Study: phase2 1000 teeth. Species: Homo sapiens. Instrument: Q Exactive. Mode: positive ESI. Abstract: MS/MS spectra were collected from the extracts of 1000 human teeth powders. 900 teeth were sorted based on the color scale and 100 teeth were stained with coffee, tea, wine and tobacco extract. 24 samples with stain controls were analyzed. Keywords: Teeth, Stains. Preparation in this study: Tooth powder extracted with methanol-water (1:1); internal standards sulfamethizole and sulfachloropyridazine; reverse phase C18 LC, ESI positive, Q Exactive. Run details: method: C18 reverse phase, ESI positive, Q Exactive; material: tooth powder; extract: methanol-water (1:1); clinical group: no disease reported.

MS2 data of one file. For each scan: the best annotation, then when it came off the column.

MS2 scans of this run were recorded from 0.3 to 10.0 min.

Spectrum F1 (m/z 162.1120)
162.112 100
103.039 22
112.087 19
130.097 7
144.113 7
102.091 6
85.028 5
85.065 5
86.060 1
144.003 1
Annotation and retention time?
The ion is C7H16NO3+. Likely class: Organonitrogen compounds. (p = 0.99). RT 0.3 min.
Peaks:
162.112 precursor
103.039 C4H7O3+
102.091 C5H12NO+
86.060 C4H8NO+
85.065 C5H9O+
85.028 C4H5O2+

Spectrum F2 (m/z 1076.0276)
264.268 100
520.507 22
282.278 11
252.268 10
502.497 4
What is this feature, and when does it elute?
The ion is C68H135N2O6+. Likely class: Sphingolipids. (p = 1.00). RT 8.5 min.
Peaks:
282.278 C18H36NO+
264.268 C18H34N+
252.268 C17H34N+

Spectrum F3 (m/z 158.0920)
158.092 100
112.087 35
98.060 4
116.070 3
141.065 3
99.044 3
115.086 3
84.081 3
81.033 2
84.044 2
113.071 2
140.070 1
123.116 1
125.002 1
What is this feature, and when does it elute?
C6H12N3O2+; most likely C6H11N3O2 as [M+H]+. No structure assigned. Likely class: Carboxylic acids and derivatives. (p = 0.89). RT 0.4 min.
Peaks:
158.092 precursor
141.065 C6H9N2O2+
116.070 C5H10NO2+
115.086 C5H11N2O+
113.071 C5H9N2O+
112.087 C5H10N3+
99.044 C5H7O2+
98.060 C5H8NO+
84.081 C5H10N+
84.044 C4H6NO+
81.033 C5H5O+
Chance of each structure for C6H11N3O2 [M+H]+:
2-amino-5-(cyanoamino)pentanoic acid, N#CNCCCC(N)C(=O)O 0.39
NC1=NCCCC(C(=O)O)N1 0.10
none of these 0.51

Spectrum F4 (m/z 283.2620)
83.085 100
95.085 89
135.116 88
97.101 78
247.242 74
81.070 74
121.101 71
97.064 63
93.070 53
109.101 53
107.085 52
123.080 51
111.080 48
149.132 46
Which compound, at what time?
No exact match. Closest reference: FA 18:1 ethyl ester ([M+H]+ 311.2945), shifted by -28.0313 (-C2H4). (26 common, 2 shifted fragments) Likely C18H34O2, observed as [M+H]+. Most simply C2H4 fewer (chain two carbons shorter), position undetermined. The scaffold is a hypothesis. RT 6.8 min.
Peaks:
247.242 C18H31+
149.132 C11H17+
135.116 C10H15+
121.101 C9H13+
111.080 C7H11O+
109.101 C8H13+
107.085 C8H11+
97.101 C7H13+
97.064 C6H9O+
95.085 C7H11+
93.070 C7H9+
83.085 C6H11+
81.070 C6H9+

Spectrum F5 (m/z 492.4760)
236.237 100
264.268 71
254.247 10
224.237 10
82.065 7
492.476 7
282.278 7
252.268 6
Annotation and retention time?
Lipid: Cer 32:1;O2 (C32H63NO3, [M+H-H2O]+). Only the total of carbons and double bonds is known. RT 8.0 min.
Peaks:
492.476 precursor
282.278 C18H36NO+
264.268 C18H34N+
254.247 C16H32NO+
252.268 C17H34N+
236.237 C16H30N+
224.237 C15H30N+
82.065 C5H8N+

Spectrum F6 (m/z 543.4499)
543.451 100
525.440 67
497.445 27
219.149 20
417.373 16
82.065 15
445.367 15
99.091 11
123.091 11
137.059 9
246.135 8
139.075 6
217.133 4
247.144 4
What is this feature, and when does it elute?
Best formula C34H58N2O3 as [M+H]+; not identified further. RT 7.5 min.
Peaks:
543.451 precursor
525.440 C34H57N2O2+
497.445 C33H57N2O+
445.367 C29H49O3+
417.373 C28H49O2+
247.144 C14H19N2O2+
246.135 C14H18N2O2+•
219.149 C13H19N2O+
217.133 C13H17N2O+
139.075 C8H11O2+
137.059 C8H9O2+
123.091 C7H11N2+
99.091 C5H11N2+
82.065 C5H8N+

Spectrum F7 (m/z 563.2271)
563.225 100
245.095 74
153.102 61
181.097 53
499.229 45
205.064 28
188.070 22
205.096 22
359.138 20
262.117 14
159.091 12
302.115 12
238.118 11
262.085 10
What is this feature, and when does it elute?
C25H35N6O7S+; most likely C25H34N6O7S as [M+H]+. No structure assigned. (p = 0.91). RT 1.8 min.
Peaks:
563.225 precursor
499.229 C24H31N6O6+
262.085 C9H16N3O4S+
238.118 C11H16N3O3+
205.096 C11H13N2O2+
188.070 C11H10NO2+
181.097 C9H13N2O2+
159.091 C10H11N2+
153.102 C8H13N2O+
Chance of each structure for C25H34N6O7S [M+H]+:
CS(=O)CCC(NC(=O)C1CCCN1)C(=O)NCC(=O)NCC(=O)NC(Cc1c[nH]c2ccccc12)C(=O)O (in silico) 0.22
none of these 0.78

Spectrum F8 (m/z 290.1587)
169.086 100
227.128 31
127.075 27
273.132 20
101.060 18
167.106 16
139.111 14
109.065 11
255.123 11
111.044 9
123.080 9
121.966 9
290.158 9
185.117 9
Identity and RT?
The ion is C13H24NO6+. (p = 0.99). RT 7.1 min.
Peaks:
290.158 precursor
273.132 C13H21O6+
255.123 C13H19O5+
227.128 C12H19O4+
185.117 C10H17O3+
169.086 C9H13O3+
167.106 C10H15O2+
139.111 C9H15O+
127.075 C7H11O2+
123.080 C8H11O+
111.044 C6H7O2+
109.065 C7H9O+
101.060 C5H9O2+

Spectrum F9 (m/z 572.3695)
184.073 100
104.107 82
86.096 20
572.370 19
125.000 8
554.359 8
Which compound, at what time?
Fragments are those of a lysophosphatidylcholine. Mass fits LPC 22:4, C30H54NO7P, as [M+H]+. Double-bond position and branching are not determined. RT 5.3 min.
Peaks:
572.370 precursor
554.359 C30H53NO6P+
184.073 C5H15NO4P+
125.000 C2H6O4P+
104.107 C5H14NO+
86.096 C5H12N+

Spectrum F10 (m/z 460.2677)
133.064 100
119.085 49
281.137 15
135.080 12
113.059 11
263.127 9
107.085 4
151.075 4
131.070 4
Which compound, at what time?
Tentative composition C26H38NO6+. (p = 0.84). RT 4.7 min.
Peaks:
281.137 C15H21O5+
263.127 C15H19O4+
151.075 C9H11O2+
135.080 C9H11O+
133.064 C9H9O+
119.085 C9H11+
113.059 C6H9O2+
107.085 C8H11+

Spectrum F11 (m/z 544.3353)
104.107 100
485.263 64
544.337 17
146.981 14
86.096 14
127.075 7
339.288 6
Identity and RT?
C26H52NO7P, seen as [M+Na]+: LPC 18:1. Compound class: lysophosphatidylcholine. RT 5.2 min.
Peaks:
544.337 precursor
485.263 C23H43NaO7P+
339.288 C21H39O3+
146.981 C2H5NaO4P+
104.107 C5H14NO+
86.096 C5H12N+

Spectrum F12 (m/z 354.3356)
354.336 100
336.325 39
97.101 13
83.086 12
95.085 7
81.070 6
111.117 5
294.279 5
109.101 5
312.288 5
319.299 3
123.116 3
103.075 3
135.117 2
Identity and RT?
The ion is C22H44NO2+. Likely class: Fatty Acyls. (p = 0.98). RT 4.7 min.
Peaks:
354.336 precursor
336.325 C22H42NO+
319.299 C22H39O+
312.288 C19H38NO2+
294.279 C19H36NO+
135.117 C10H15+
123.116 C9H15+
111.117 C8H15+
109.101 C8H13+
103.075 C5H11O2+
97.101 C7H13+
95.085 C7H11+
83.086 C6H11+
81.070 C6H9+

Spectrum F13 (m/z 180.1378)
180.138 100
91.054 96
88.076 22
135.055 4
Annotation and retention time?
The ion is C11H18NO+. Likely class: Benzene and substituted derivatives. (p = 1.00). RT 0.6 min.
Peaks:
180.138 precursor
91.054 C7H7+
88.076 C4H10NO+

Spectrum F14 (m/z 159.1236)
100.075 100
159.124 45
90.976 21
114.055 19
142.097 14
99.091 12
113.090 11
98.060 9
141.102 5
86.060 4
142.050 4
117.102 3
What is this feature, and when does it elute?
C6H15N4O+; most likely C6H14N4O as [M+H]+. No structure assigned. (p = 0.94). RT 0.4 min.
Peaks:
159.124 precursor
142.097 C6H12N3O+
100.075 C5H10NO+
99.091 C5H11N2+
98.060 C5H8NO+
86.060 C4H8NO+

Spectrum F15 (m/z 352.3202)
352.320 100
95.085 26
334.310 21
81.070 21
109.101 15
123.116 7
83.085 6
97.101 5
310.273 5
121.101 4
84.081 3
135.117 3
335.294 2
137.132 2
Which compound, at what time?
The ion is C22H42NO2+. (p = 1.00). RT 4.5 min.
Peaks:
352.320 precursor
335.294 C22H39O2+
334.310 C22H40NO+
310.273 C19H36NO2+
137.132 C10H17+
135.117 C10H15+
123.116 C9H15+
121.101 C9H13+
109.101 C8H13+
97.101 C7H13+
95.085 C7H11+
83.085 C6H11+
81.070 C6H9+

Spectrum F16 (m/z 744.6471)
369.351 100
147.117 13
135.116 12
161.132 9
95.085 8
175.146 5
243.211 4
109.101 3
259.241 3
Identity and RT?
Best formula C47H82O5 as [M+NH4]+; not identified further. RT 9.3 min.
Peaks:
369.351 C27H45+
243.211 C18H27+
161.132 C12H17+
147.117 C11H15+
135.116 C10H15+
95.085 C7H11+

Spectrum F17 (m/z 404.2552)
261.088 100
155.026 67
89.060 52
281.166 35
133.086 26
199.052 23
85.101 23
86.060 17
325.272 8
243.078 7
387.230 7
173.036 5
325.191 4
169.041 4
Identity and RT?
The ion is C21H39ClNO4+. (p = 0.97). RT 5.9 min.
Peaks:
387.230 C21H36ClO4+
325.272 C20H37O3+
325.191 C19H30ClO2+
261.088 C12H18ClO4+
199.052 C10H12ClO2+
173.036 C8H10ClO2+
155.026 C8H8ClO+
85.101 C6H13+

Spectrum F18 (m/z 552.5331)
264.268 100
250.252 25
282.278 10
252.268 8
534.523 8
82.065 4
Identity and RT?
ceramide; Cer 18:1;O2/17:0; C35H69NO3; [M+H]+. RT 8.8 min.
Peaks:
534.523 C35H68NO2+
282.278 C18H36NO+
264.268 C18H34N+
252.268 C17H34N+
250.252 C17H32N+
82.065 C5H8N+

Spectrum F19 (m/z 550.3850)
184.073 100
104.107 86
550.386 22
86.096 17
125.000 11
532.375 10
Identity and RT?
lysophosphatidylcholine; LPC 20:1; C28H56NO7P; [M+H]+. The chain is known only by its carbons and double bonds. RT 5.7 min.
Peaks:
550.386 precursor
532.375 C28H55NO6P+
184.073 C5H15NO4P+
125.000 C2H6O4P+
104.107 C5H14NO+
86.096 C5H12N+

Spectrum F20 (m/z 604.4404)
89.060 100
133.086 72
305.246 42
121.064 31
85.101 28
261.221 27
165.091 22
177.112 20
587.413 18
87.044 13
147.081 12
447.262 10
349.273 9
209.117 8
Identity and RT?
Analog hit: Nonoxynol-9 | CCCCCCCCCc1ccc(OCCOCCOCCOCCOCCOCCOCCOCCOCCO)cc1 | [M+NH4]+ | delta -30.0106 | -CH2O. 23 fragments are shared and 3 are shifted. Likely C32H58O9, observed as [M+NH4]+. The link is tentative. RT 5.8 min.
Peaks:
587.413 C32H59O9+
305.246 C20H33O2+
261.221 C18H29O+
209.117 C12H17O3+
165.091 C10H13O2+
147.081 C10H11O+
121.064 C8H9O+
87.044 C4H7O2+
85.101 C6H13+

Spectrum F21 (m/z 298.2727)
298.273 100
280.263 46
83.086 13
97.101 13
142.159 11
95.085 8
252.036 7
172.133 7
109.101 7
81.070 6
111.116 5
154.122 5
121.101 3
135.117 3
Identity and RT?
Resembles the [M+H]+ spectrum of FA 18:2 (m/z 281.2475); the precursor differs by +H3N. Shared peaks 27, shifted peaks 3. Ion formula C18H36NO2+. Treat the relationship as a lead only. RT 3.8 min.
Peaks:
298.273 precursor
280.263 C18H34NO+
154.122 C9H16NO+
142.159 C9H20N+
135.117 C10H15+
121.101 C9H13+
111.116 C8H15+
109.101 C8H13+
97.101 C7H13+
95.085 C7H11+
83.086 C6H11+
81.070 C6H9+

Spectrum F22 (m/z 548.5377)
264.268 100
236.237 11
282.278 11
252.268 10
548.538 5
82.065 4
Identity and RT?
Head-group and chain ions give ceramide: Cer 18:1;O2/18:0, C36H71NO3, [M+H-H2O]+. Double-bond positions are not determined. RT 9.2 min.
Peaks:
548.538 precursor
282.278 C18H36NO+
264.268 C18H34N+
252.268 C17H34N+
236.237 C16H30N+
82.065 C5H8N+

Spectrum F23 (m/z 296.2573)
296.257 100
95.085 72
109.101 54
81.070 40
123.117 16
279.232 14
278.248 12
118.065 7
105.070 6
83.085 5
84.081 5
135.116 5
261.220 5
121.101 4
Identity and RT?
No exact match. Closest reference: FA 18:3 ([M+H]+ 279.2319), shifted by +17.0265 (+H3N). 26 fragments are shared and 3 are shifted. Ion formula C18H34NO2+. Probably ammonia added, most simply the ammonium adduct of the same compound; the site is not known. The link is tentative. RT 3.6 min.
Peaks:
296.257 precursor
279.232 C18H31O2+
278.248 C18H32NO+
261.220 C18H29O+
135.116 C10H15+
123.117 C9H15+
121.101 C9H13+
109.101 C8H13+
105.070 C8H9+
95.085 C7H11+
84.081 C5H10N+
83.085 C6H11+
81.070 C6H9+

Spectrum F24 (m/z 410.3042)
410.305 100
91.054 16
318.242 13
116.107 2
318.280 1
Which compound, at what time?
The ion is C27H40NO2+. (p = 1.00). RT 4.9 min.
Peaks:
410.305 precursor
318.242 C20H32NO2+
116.107 C6H14NO+
91.054 C7H7+

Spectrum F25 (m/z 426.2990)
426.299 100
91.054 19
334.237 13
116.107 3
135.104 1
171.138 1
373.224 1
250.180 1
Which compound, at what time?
C27H40NO3+; most likely C27H40NO3 as [M]+. No structure assigned. Likely class: Benzene and substituted derivatives. (p = 0.76). RT 4.2 min.
Peaks:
426.299 precursor
334.237 C20H32NO3+
116.107 C6H14NO+
91.054 C7H7+

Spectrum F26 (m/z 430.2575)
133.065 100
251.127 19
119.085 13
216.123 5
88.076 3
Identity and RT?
Tentative composition C25H36NO5+. (p = 0.66). RT 5.2 min.
Peaks:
251.127 C14H19O4+
216.123 C10H18NO4+
133.065 C9H9O+
119.085 C9H11+

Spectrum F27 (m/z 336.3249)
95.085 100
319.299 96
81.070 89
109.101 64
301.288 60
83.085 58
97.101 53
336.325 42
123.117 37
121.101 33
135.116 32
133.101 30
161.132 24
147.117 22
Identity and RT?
The ion is C22H42NO+. (p = 0.99). RT 5.9 min.
Peaks:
336.325 precursor
319.299 C22H39O+
301.288 C22H37+
161.132 C12H17+
147.117 C11H15+
135.116 C10H15+
133.101 C10H13+
123.117 C9H15+
121.101 C9H13+
109.101 C8H13+
97.101 C7H13+
95.085 C7H11+
83.085 C6H11+
81.070 C6H9+

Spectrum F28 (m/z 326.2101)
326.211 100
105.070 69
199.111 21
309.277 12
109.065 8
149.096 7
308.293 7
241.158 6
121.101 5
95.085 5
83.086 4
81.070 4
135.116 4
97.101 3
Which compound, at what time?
The ion is C21H28NO2+. (p = 1.00). RT 6.1 min.
Peaks:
326.211 precursor
241.158 C17H21O+
199.111 C14H15O+
149.096 C10H13O+
135.116 C10H15+
121.101 C9H13+
109.065 C7H9O+
105.070 C8H9+
97.101 C7H13+
95.085 C7H11+
83.086 C6H11+
81.070 C6H9+

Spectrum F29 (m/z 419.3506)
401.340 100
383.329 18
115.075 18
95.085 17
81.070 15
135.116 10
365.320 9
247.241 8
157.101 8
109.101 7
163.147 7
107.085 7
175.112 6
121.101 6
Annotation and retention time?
C27H47O3+; most likely C27H46O3 as [M+H]+. No structure assigned. Likely class: Steroids and steroid derivatives. (p = 0.93). RT 6.6 min.
Peaks:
401.340 C27H45O2+
383.329 C27H43O+
365.320 C27H41+
247.241 C18H31+
175.112 C12H15O+
163.147 C12H19+
157.101 C12H13+
135.116 C10H15+
121.101 C9H13+
115.075 C6H11O2+
109.101 C8H13+
107.085 C8H11+
95.085 C7H11+
81.070 C6H9+
